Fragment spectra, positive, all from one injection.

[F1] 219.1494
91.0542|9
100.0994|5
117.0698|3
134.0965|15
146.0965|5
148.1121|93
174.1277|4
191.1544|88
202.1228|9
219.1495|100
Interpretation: C13H19N2O+; most likely C13H18N2O as [M+H]+. No structure assigned. Confidence 0.90. RT = 2.9 min

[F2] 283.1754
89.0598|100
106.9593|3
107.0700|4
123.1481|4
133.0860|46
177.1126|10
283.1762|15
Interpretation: The ion is C12H27O7+. Confidence 1.00. RT = 2.9 min

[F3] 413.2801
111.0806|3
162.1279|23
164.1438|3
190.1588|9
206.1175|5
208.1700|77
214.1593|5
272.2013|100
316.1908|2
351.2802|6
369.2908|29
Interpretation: C25H37N2O3+; most likely C25H36N2O3 as [M+H]+. No structure assigned. Confidence 0.78. RT = 3.5 min

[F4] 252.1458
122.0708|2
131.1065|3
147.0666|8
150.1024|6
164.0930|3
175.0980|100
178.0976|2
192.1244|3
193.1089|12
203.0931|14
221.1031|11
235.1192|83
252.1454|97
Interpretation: C11H18N5O2+; most likely C11H17N5O2 as [M+H]+. No structure assigned. Confidence 0.87. RT = 4.5 min

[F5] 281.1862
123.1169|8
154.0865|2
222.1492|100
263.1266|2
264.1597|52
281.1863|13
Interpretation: The ion is C15H25N2O3+. Confidence 0.99. RT = 5.5 min

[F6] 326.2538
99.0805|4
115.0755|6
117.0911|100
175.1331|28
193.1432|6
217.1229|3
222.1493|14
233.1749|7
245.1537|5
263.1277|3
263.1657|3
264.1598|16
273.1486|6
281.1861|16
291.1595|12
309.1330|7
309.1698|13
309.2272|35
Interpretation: Fragments: 309.2272 C15H33O6+, 233.1749 C12H25O4+, 193.1432 C9H21O4+, 175.1331 C9H19O3+, 117.0911 C6H13O2+, 115.0755 C6H11O2+. C15H36NO6+; most likely C15H32O6 as [M+NH4]+. No structure assigned. Confidence 0.96. RT = 5.5 min

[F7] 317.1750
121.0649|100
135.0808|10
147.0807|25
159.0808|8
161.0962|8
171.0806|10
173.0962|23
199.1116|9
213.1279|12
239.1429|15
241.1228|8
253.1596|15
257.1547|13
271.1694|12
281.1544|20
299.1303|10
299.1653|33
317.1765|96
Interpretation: Level 3: related to the [M+H]+ ion of adrenosterone, CC12CC(=O)C3C(CCC4=CC(=O)CCC43C)C1CCC2=O, with +O (+15.9949 Da). Ion C19H25O4+, neutral C19H24O4. The scaffold is a hypothesis. RT = 5.8 min

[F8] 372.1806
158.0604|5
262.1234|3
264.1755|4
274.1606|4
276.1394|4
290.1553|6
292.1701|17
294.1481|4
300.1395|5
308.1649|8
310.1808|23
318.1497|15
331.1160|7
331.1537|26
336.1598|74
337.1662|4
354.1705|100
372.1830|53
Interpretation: C21H26NO5+; most likely C21H25NO5 as [M+H]+. No structure assigned. Confidence 0.92. RT = 5.9 min

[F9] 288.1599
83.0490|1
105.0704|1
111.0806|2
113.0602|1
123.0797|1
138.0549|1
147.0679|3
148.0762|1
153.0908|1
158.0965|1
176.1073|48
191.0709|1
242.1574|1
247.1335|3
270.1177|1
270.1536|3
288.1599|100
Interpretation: The ion is C17H22NO3+. Confidence 1.00. RT = 6.3 min

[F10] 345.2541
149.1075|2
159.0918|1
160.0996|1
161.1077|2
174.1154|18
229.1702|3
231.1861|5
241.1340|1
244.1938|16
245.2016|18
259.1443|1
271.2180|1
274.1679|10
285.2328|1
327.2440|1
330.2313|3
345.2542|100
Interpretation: Fragment formulas: 259.1443 C15H19N2O2+, 245.2016 C16H25N2+, 231.1861 C15H23N2+, 229.1702 C15H21N2+, 161.1077 C10H13N2+, 149.1075 C9H13N2+. C21H33N2O2+; most likely C21H32N2O2 as [M+H]+. No structure assigned. Confidence 0.76. RT = 8.5 min

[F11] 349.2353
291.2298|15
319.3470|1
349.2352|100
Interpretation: The ion is C19H34NaO4+. This ion alone may not settle the call. Confidence 0.98. RT = 10.5 min

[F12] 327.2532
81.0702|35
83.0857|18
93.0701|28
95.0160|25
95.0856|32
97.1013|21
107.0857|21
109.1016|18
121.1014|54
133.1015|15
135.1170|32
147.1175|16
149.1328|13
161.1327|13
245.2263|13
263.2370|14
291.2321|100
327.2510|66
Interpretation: Losses: H4O2 (two waters) to 291.2321. Tentative: Neodihydroprotolichesterinic acid (C19H34O4, [M+H]+), C1(=O)OC(CCCCCCCCCC(C)(C)C)C(C(=O)O)C1C, or a close isomer. The isomer Nephromopsic acid (CCCCCCCCCCCCCC1OC(=O)C(C)C1C(=O)O) fits about as well. RT = 10.5 min

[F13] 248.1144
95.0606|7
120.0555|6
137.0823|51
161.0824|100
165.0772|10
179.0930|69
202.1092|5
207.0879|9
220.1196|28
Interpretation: Best ion formula, uncertain: C11H14N5O2+. Confidence 0.61. RT = 11.9 min

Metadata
Source given for the study: environmental samples
Instrument: Q Exactive
Study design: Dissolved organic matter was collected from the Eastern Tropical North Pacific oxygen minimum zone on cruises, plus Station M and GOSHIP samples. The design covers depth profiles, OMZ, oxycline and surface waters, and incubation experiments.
Extract: solid phase extraction (PPL), methanol
Method: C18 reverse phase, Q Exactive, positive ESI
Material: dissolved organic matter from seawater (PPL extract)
Dataset: Lab ETNP 2017 and 2018
